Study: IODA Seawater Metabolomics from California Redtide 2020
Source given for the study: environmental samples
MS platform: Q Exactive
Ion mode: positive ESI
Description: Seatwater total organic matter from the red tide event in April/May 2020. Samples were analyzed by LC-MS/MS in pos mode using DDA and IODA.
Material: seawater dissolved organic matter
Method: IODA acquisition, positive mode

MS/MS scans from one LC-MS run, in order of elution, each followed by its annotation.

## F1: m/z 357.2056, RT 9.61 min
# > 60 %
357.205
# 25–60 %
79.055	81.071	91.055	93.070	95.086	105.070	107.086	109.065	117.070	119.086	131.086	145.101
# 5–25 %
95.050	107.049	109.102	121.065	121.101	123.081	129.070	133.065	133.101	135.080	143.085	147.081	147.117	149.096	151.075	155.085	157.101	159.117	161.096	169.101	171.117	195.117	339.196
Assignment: Ion formula C22H29O4+; adduct and structure open.
Assigned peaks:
  357.205 precursor
  339.196 C22H27O3+
  195.117 C15H15+
  171.117 C13H15+
  169.101 C13H13+
  161.096 C11H13O+
  159.117 C12H15+
  157.101 C12H13+
  155.085 C12H11+
  151.075 C9H11O2+
  149.096 C10H13O+
  147.117 C11H15+
  147.081 C10H11O+
  143.085 C11H11+
  133.065 C9H9O+
  129.070 C10H9+
  121.065 C8H9O+
  119.086 C9H11+
  117.070 C9H9+
  109.102 C8H13+
  109.065 C7H9O+
  107.086 C8H11+
  107.049 C7H7O+
  105.070 C8H9+
  95.086 C7H11+
  95.050 C6H7O+
  93.070 C7H9+
  91.055 C7H7+
  81.071 C6H9+
  79.055 C6H7+

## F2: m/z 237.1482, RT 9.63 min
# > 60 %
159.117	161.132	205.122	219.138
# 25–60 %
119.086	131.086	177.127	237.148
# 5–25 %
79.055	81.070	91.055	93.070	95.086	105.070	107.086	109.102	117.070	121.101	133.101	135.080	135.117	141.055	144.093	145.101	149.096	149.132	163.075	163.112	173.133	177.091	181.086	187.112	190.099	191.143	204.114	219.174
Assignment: Ion C14H21O3+, likely [M+H]+ of C14H20O3; structure open.
Assigned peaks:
  237.148 precursor
  219.138 C14H19O2+
  205.122 C13H17O2+
  191.143 C13H19O+
  187.112 C13H15O+
  181.086 C10H13O3+
  177.127 C12H17O+
  177.091 C11H13O2+
  173.133 C13H17+
  163.112 C11H15O+
  163.075 C10H11O2+
  161.132 C12H17+
  159.117 C12H15+
  149.132 C11H17+
  149.096 C10H13O+
  141.055 C7H9O3+
  135.117 C10H15+
  119.086 C9H11+
  117.070 C9H9+
  109.102 C8H13+
  107.086 C8H11+
  105.070 C8H9+
  95.086 C7H11+
  93.070 C7H9+
  91.055 C7H7+
  81.070 C6H9+
  79.055 C6H7+

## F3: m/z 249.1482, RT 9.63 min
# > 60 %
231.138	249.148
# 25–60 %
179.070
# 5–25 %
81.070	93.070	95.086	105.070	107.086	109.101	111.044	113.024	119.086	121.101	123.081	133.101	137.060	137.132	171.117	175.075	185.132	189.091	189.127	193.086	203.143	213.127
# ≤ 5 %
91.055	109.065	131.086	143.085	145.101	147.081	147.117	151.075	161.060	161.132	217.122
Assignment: Ion C15H21O3+, likely [M+H]+ of C15H20O3; structure open.
Assigned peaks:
  249.148 precursor
  231.138 C15H19O2+
  217.122 C14H17O2+
  213.127 C15H17O+
  203.143 C14H19O+
  193.086 C11H13O3+
  189.127 C13H17O+
  189.091 C12H13O2+
  185.132 C14H17+
  179.070 C10H11O3+
  175.075 C11H11O2+
  171.117 C13H15+
  161.132 C12H17+
  161.060 C10H9O2+
  151.075 C9H11O2+
  147.117 C11H15+
  147.081 C10H11O+
  143.085 C11H11+
  137.132 C10H17+
  137.060 C8H9O2+
  119.086 C9H11+
  113.024 C5H5O3+
  111.044 C6H7O2+
  109.101 C8H13+
  109.065 C7H9O+
  107.086 C8H11+
  105.070 C8H9+
  95.086 C7H11+
  93.070 C7H9+
  91.055 C7H7+
  81.070 C6H9+

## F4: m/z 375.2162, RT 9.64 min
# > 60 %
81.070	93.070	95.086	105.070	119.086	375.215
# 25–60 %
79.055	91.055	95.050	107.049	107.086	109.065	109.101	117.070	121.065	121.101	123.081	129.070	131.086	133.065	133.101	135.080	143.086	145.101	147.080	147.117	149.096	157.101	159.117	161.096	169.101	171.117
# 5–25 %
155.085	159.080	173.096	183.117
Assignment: Ion formula C22H31O5+; adduct and structure open.
Assigned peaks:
  375.215 precursor
  183.117 C14H15+
  173.096 C12H13O+
  171.117 C13H15+
  169.101 C13H13+
  161.096 C11H13O+
  159.117 C12H15+
  159.080 C11H11O+
  157.101 C12H13+
  155.085 C12H11+
  149.096 C10H13O+
  147.117 C11H15+
  147.080 C10H11O+
  143.086 C11H11+
  133.065 C9H9O+
  129.070 C10H9+
  121.065 C8H9O+
  119.086 C9H11+
  117.070 C9H9+
  109.101 C8H13+
  109.065 C7H9O+
  107.086 C8H11+
  107.049 C7H7O+
  105.070 C8H9+
  95.086 C7H11+
  95.050 C6H7O+
  93.070 C7H9+
  91.055 C7H7+
  81.070 C6H9+
  79.055 C6H7+

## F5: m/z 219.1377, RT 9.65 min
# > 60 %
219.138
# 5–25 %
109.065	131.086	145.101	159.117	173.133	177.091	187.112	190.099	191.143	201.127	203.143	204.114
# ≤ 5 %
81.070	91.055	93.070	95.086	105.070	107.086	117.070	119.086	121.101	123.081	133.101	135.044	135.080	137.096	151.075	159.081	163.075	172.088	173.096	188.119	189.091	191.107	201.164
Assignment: Ion formula C14H19O2+; adduct and structure open.
Assigned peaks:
  219.138 precursor
  204.114 C13H16O2+•
  201.127 C14H17O+
  191.143 C13H19O+
  191.107 C12H15O2+
  190.099 C12H14O2+•
  189.091 C12H13O2+
  188.119 C13H16O+•
  187.112 C13H15O+
  177.091 C11H13O2+
  173.133 C13H17+
  173.096 C12H13O+
  172.088 C12H12O+•
  163.075 C10H11O2+
  159.117 C12H15+
  159.081 C11H11O+
  151.075 C9H11O2+
  137.096 C9H13O+
  135.044 C8H7O2+
  119.086 C9H11+
  117.070 C9H9+
  109.065 C7H9O+
  107.086 C8H11+
  105.070 C8H9+
  95.086 C7H11+
  93.070 C7H9+
  91.055 C7H7+
  81.070 C6H9+
